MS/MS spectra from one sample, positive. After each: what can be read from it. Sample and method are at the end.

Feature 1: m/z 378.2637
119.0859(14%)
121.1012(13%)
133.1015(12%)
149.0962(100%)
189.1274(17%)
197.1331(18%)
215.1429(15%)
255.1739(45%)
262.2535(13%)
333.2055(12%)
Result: The ion is C22H36NO4+. RT 681 s.
Peak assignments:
119.0859 C9H11+
121.1012 C9H13+
133.1015 C10H13+
149.0962 C10H13O+
189.1274 C13H17O+
197.1331 C15H17+
215.1429 C15H19O+
262.2535 C18H32N+

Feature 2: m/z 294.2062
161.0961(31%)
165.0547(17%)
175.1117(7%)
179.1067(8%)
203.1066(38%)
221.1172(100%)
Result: The ion is C17H28NO3+. Likely class: Benzene and substituted derivatives. RT 738 s.
Peak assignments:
161.0961 C11H13O+
165.0547 C9H9O3+
175.1117 C12H15O+
179.1067 C11H15O2+
221.1172 C13H17O3+ (C4H11N lost)

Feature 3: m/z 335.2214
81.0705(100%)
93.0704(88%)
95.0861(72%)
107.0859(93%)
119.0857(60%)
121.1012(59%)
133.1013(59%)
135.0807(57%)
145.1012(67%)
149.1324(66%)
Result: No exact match. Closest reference: Verrucarol, CC1=CC2OC3CC(O)C(C)(C2(CO)CC1)C31CO1 ([M+H]+ 267.1591), shifted by +68.0626 (+C5H8). Likely C20H30O4, observed as [M+H]+. The link is tentative. RT 716 s.
Peak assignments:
81.0705 C6H9+
93.0704 C7H9+
95.0861 C7H11+
107.0859 C8H11+
119.0857 C9H11+
121.1012 C9H13+
133.1013 C10H13+
135.0807 C9H11O+
145.1012 C11H13+
149.1324 C11H17+

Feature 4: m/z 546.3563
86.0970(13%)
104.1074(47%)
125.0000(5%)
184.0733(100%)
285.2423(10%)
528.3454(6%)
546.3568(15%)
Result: [M+H]+ of LPC 20:3, C28H52NO7P (rule-based lipid annotation). RT 725 s.
Peak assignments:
86.0970 C5H12N+
104.1074 C5H14NO+
125.0000 C2H6O4P+
184.0733 C5H15NO4P+
528.3454 C28H51NO6P+ (H2O lost)
546.3568 C28H53NO7P+ precursor

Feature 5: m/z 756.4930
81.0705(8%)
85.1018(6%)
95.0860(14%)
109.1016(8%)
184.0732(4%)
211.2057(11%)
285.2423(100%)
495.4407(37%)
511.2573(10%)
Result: [M+NH4]+ of SQDG 14:0_14:0, C37H70O12S (rule-based lipid annotation). RT 908 s.
Peak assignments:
81.0705 C6H9+
85.1018 C6H13+
95.0860 C7H11+
109.1016 C8H13+
211.2057 C14H27O+
511.2573 C23H43O10S+

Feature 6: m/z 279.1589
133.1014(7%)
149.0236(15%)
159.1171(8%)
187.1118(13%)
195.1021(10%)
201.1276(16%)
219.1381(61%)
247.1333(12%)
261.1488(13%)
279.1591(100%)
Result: The ion is C16H23O4+. RT 680 s.
Peak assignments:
133.1014 C10H13+
149.0236 C8H5O3+
159.1171 C12H15+
187.1118 C13H15O+ (C3H8O3 lost)
195.1021 C11H15O3+ (C5H8O lost)
201.1276 C14H17O+ (C2H6O3 lost)
219.1381 C14H19O2+ (C2H4O2 lost)
247.1333 C15H19O3+ (CH4O lost)
261.1488 C16H21O3+ (H2O lost)
279.1591 C16H23O4+ precursor

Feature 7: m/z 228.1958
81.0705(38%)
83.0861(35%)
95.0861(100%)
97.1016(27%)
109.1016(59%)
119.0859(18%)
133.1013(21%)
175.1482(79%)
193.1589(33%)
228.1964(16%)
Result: The ion is C13H26NO2+. Likely class: Fatty Acyls. RT 671 s.
Peak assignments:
81.0705 C6H9+
83.0861 C6H11+
95.0861 C7H11+
97.1016 C7H13+
109.1016 C8H13+
119.0859 C9H11+
133.1013 C10H13+ (C3H13NO2 lost)
175.1482 C13H19+ (2 H2O + NH3 lost)
193.1589 C13H21O+ (H2O + NH3 lost)
228.1964 C13H26NO2+ precursor

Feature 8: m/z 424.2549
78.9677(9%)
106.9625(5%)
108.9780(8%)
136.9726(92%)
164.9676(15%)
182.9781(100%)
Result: C20H42NO4S2+; most likely C20H38O4S2 as [M+NH4]+. No structure assigned. RT 813 s.
Chance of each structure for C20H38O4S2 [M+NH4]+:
CCCCC(CC)COC(=O)CSSCC(=O)OCC(CC)CCCC (21%)
CC(C)CCCCCOC(=O)CSSCC(=O)OCCCCCC(C)C (7%)
octyl 2-[(2-octoxy-2-oxoethyl)disulfanyl]acetate, CCCCCCCCOC(=O)CSSCC(=O)OCCCCCCCC (4%)
CCCCCC(CC)OC(=O)CSSCC(=O)OC(CC)CCCCC (4%)
not listed (64%)
Peak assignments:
78.9677 CH3S2+
106.9625 C2H3OS2+
108.9780 C2H5OS2+
136.9726 C3H5O2S2+
164.9676 C4H5O3S2+
182.9781 C4H7O4S2+

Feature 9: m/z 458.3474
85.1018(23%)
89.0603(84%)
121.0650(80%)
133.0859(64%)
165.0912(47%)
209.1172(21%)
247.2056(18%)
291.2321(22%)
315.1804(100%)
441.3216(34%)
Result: The ion is C25H48NO6+. Likely class: Benzene and substituted derivatives. RT 755 s.
Peak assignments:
85.1018 C6H13+
121.0650 C8H9O+
165.0912 C10H13O2+
209.1172 C12H17O3+
247.2056 C17H27O+
315.1804 C16H27O6+
441.3216 C25H45O6+ (NH3 lost)

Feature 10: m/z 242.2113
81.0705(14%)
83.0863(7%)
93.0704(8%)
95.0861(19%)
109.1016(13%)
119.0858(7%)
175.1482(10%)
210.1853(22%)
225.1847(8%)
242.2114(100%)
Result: The ion is C14H28NO2+. RT 669 s.
Peak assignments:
81.0705 C6H9+
83.0863 C6H11+
93.0704 C7H9+
95.0861 C7H11+
109.1016 C8H13+
119.0858 C9H11+
175.1482 C13H19+ (CH9NO2 lost)
210.1853 C13H24NO+ (CH4O lost)
225.1847 C14H25O2+ (NH3 lost)
242.2114 C14H28NO2+ precursor

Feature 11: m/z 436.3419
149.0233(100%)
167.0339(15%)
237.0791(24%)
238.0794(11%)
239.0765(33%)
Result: C26H46NO4+; most likely C26H42O4 as [M+NH4]+. No structure assigned. Likely class: Benzene and substituted derivatives. RT 825 s.
Peak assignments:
149.0233 C8H5O3+
167.0339 C8H7O4+

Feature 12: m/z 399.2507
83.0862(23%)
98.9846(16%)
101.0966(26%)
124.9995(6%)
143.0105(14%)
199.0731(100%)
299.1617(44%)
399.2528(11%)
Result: C18H39O7P, seen as [M+H]+. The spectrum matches Tri(butoxyethyl)phosphate, O(CCCC)CCOP(=O)(OCCOCCCC)OCCOCCCC (MSI level 2). (Organic phosphoric acids and derivatives). RT 739 s.
Peak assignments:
83.0862 C6H11+
98.9846 H4O4P+
101.0966 C6H13O+
124.9995 C2H6O4P+
143.0105 C2H8O5P+
199.0731 C6H16O5P+
399.2528 C18H40O7P+ precursor

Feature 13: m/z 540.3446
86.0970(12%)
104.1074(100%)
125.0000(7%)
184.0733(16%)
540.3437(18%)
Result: The ion is C29H51NO6P+. Likely class: Glycerophospholipids. RT 709 s.
Peak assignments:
86.0970 C5H12N+
104.1074 C5H14NO+
125.0000 C2H6O4P+
184.0733 C5H15NO4P+
540.3437 C29H51NO6P+ precursor

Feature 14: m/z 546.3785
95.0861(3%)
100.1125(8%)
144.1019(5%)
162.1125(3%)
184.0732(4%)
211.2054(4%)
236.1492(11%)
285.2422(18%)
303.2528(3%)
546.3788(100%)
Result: Lipid: LDGTS 22:6 (C32H51NO6, [M+H]+). RT 686 s.
Peak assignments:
95.0861 C7H11+
100.1125 C6H14N+
144.1019 C7H14NO2+
162.1125 C7H16NO3+
211.2054 C14H27O+
236.1492 C10H22NO5+
546.3788 C32H52NO6+ precursor

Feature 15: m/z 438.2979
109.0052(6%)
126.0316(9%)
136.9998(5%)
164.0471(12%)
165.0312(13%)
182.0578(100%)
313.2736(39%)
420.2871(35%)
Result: C21H45NO6P+; most likely C21H44NO6P as [M+H]+. No structure assigned. RT 721 s.
Peak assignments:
109.0052 C2H6O3P+
126.0316 C2H9NO3P+
136.9998 C3H6O4P+
164.0471 C5H11NO3P+
165.0312 C5H10O4P+
182.0578 C5H13NO4P+

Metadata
Source given for the study: environmental samples
Acquired on: Q Exactive
Preparation in this study: Solid-phase extracted (PPL) seawater DOM; native spray infusion with or without metal mix (Fe) addition; Q Exactive.
Setting: California Current Ecosystem surface seawater
Method: native electrospray, Q Exactive
Treatment: metal mix added
Material: surface seawater DOM (PPL extract)
Dataset: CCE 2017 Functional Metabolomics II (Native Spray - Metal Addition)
Tags: DOM, Native ESI, Functional Metabolomics
